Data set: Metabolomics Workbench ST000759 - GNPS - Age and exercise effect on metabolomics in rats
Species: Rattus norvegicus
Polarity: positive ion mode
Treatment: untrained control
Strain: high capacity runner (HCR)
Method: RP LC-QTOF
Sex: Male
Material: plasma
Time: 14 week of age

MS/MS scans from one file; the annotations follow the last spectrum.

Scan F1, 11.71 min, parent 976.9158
549.4858;0.005  563.5009;0.040[C36H67O4+]  577.5168;0.117[C37H69O4+]  591.5288;0.024  605.5468;0.044[C39H73O4+]  649.6115;0.006  663.6251;0.005  675.6268;0.051[C44H83O4+]  677.6406;0.215[C44H85O4+]  689.6411;0.019[C45H85O4+]
691.6568;0.014[C45H87O4+]  703.6567;0.124[C46H87O4+]  705.6736;0.014[C46H89O4+]  717.6732;0.032[C47H89O4+]  719.6854;0.005  959.8974;0.006  976.9200;1.000[C62H122NO6+ precursor]
Scan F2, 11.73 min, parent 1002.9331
263.2361;0.005  575.5007;0.021[C37H67O4+]  589.5156;0.032[C38H69O4+]  603.5318;0.127[C39H71O4+]  617.5466;0.015[C40H73O4+]  631.5626;0.021[C41H75O4+]  645.5762;0.008  659.5957;0.008[C43H79O4+]  673.6077;0.017  675.6296;0.005
687.6260;0.015[C45H83O4+]  701.6409;0.088[C46H85O4+]  703.6544;0.104  705.6714;0.154[C46H89O4+]  715.6572;0.027[C47H87O4+]  717.6723;0.009[C47H89O4+]  729.6724;0.026[C48H89O4+]  743.6897;0.006  745.7019;0.007[C49H93O4+]  985.9081;0.008
1002.9366;1.000[C64H124NO6+ precursor]
Scan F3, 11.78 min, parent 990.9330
551.4999;0.013[C35H67O4+]  577.5157;0.081[C37H69O4+]  579.5298;0.058  605.5456;0.145  607.5614;0.014  633.5773;0.020[C41H77O4+]  635.5944;0.007  661.6086;0.023[C43H81O4+]  663.6247;0.056[C43H83O4+]  689.6393;0.167
691.6545;0.176  717.6710;0.177[C47H89O4+]  973.9107;0.010[C63H121O6+]  990.9360;1.000[C63H124NO6+ precursor]
Scan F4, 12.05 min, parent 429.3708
88.1133;0.016  102.1277;0.016  103.1316;0.006  137.0969;0.008[C9H13O+]  149.0955;0.016[C10H13O+]  163.1116;0.034[C11H15O+]  165.0907;0.187[C10H13O2+]  175.1115;0.012[C12H15O+]  177.0914;0.020[C11H13O2+]  187.1106;0.006
189.1257;0.005  191.1057;0.023[C12H15O2+]  201.1269;0.009[C14H17O+]  205.1213;0.026[C13H17O2+]  219.1374;0.015[C14H19O2+]  233.1512;0.008  247.1687;0.007  275.1995;0.006  303.2315;0.008[C20H31O2+]  345.2764;0.005
371.1605;0.005  373.3089;0.006  383.3282;0.005  401.3430;0.014[C27H45O2+]  411.3615;0.017[C29H47O+]  429.3699;1.000[C29H49O2+ precursor]
Scan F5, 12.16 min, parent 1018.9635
523.4692;0.009  551.4993;0.016  577.5163;0.052[C37H69O4+]  605.5459;0.135  633.5759;0.030  661.6067;0.014  663.6296;0.006  689.6400;0.022[C45H85O4+]  691.6545;0.036  717.6707;0.133[C47H89O4+]
719.6855;0.187  745.7034;0.119[C49H93O4+]  747.7073;0.005  773.7327;0.012[C51H97O4+]  1018.9658;1.000[C65H128NO6+ precursor]
Scan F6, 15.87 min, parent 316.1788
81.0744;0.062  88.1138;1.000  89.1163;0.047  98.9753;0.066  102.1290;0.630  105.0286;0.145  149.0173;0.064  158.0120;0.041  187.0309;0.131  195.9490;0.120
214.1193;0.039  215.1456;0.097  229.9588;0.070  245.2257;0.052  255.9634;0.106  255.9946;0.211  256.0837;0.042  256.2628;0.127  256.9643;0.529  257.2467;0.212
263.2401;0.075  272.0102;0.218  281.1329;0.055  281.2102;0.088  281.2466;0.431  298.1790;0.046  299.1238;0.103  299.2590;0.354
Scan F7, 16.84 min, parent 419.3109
57.0732;0.041  59.0640;0.024  71.0875;0.110  85.1030;0.063  88.1134;0.138  89.1180;0.065  102.1286;0.026  127.1479;0.104[C9H19+]  149.0229;0.741[C8H5O3+]  167.0352;0.057[C8H7O4+]
232.9745;0.037  239.1319;0.020  256.9966;0.042  275.1642;0.113[C17H23O3+]  293.1739;0.072[C17H25O4+]  298.9479;0.076  314.9687;0.085  336.1861;0.033  340.9417;0.102  358.9513;0.161
358.9967;0.023  359.0176;0.047  359.1119;0.023  363.1728;0.025  384.3169;0.035  401.3147;0.036  402.3462;0.024  419.3137;1.000[C26H43O4+ precursor]

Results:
F1 (976.9158): triacylglycerol; TG 59:1; C62H118O6; [M+NH4]+. Only the total of carbons and double bonds is known.
F2 (1002.9331): Level 3: TG 61:2 | C64H120O6 | [M+NH4]+.
F3 (990.9330): [M+NH4]+ of TG 60:1, C63H120O6 (rule-based lipid annotation).
F4 (429.3708): The ion is C29H49O2+.
F5 (1018.9635): triacylglycerol; TG 62:1; C65H124O6; [M+NH4]+.
F6 (316.1788): No confident match or formula.
F7 (419.3109): Ion C26H43O4+, likely [M+H]+ of C26H42O4; structure open. Likely class: Benzene and substituted derivatives.
Possible structures for C26H42O4 [M+H]+ (probability): Diisononyl phthalate, CC(C)CCCCCCOC(=O)c1ccccc1C(=O)OCCCCCCC(C)C: 0.30 | Bis(3,5,5-trimethylhexyl) phthalate, CC(CCOC(=O)c1ccccc1C(=O)OCCC(C)CC(C)(C)C)CC(C)(C)C: 0.09 | Dinonyl phthalate, CCCCCCCCCOC(=O)c1ccccc1C(=O)OCCCCCCCCC: 0.04 | bis(4,6-dimethylheptyl) benzene-1,2-dicarboxylate, CC(C)CC(C)CCCOC(=O)c1ccccc1C(=O)OCCCC(C)CC(C)C: 0.03 | other: 0.54
